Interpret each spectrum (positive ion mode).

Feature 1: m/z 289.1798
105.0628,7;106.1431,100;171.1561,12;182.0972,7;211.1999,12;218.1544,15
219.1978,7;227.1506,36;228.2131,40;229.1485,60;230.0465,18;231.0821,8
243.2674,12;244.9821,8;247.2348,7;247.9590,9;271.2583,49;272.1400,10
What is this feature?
Not annotated. Retention 5233 s.

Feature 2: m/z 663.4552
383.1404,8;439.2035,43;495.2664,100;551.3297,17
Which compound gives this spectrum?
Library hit: Tris(2,4-di-tert-butylphenyl)phosphate; C42H63O4P; [M+H]+; CC(C)(C)c1ccc(OP(=O)(Oc2ccc(C(C)(C)C)cc2C(C)(C)C)Oc2ccc(C(C)(C)C)cc2C(C)(C)C)c(C(C)(C)C)c1. Belongs to Organic phosphoric acids and derivatives. Retention 5241 s.
Peak formulas, by exact mass: 551.3297: C34H48O4P+; 495.2664: C30H40O4P+; 439.2035: C26H32O4P+; 383.1404: C22H24O4P+

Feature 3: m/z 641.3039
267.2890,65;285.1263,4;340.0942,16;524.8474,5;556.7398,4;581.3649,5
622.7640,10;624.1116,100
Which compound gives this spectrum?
No annotation. Retention 5280 s.

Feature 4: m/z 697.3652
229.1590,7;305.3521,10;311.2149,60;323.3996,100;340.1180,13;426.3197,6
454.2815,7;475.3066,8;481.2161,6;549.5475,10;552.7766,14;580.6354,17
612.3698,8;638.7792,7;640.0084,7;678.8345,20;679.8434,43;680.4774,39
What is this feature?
Unassigned. Retention 5282 s.

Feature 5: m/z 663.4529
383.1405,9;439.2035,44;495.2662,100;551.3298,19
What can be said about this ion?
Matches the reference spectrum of Tris(2,4-di-tert-butylphenyl)phosphate. Formula C42H63O4P, ion [M+H]+, structure CC(C)(C)c1ccc(OP(=O)(Oc2ccc(C(C)(C)C)cc2C(C)(C)C)Oc2ccc(C(C)(C)C)cc2C(C)(C)C)c(C(C)(C)C)c1. Retention 5305 s.
Peak formulas, by exact mass: 551.3298: C34H48O4P+; 495.2662: C30H40O4P+; 439.2035: C26H32O4P+; 383.1405: C22H24O4P+

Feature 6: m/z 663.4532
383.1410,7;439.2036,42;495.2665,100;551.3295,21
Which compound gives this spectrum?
[M+H]+ of Tris(2,4-di-tert-butylphenyl)phosphate (C42H63O4P); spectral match. CC(C)(C)c1ccc(OP(=O)(Oc2ccc(C(C)(C)C)cc2C(C)(C)C)Oc2ccc(C(C)(C)C)cc2C(C)(C)C)c(C(C)(C)C)c1. Retention 5368 s.
Peak formulas, by exact mass: 551.3295: C34H48O4P+; 495.2665: C30H40O4P+; 439.2036: C26H32O4P+; 383.1410: C22H24O4P+

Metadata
Species: Homo sapiens
Instrument: LTQ Orbitrap Velos
Material: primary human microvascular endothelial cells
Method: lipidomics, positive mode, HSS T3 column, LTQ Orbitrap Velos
Treatment: mock infection
Extract: MPLEx chloroform phase (lipids)
Time: 0 h
Project: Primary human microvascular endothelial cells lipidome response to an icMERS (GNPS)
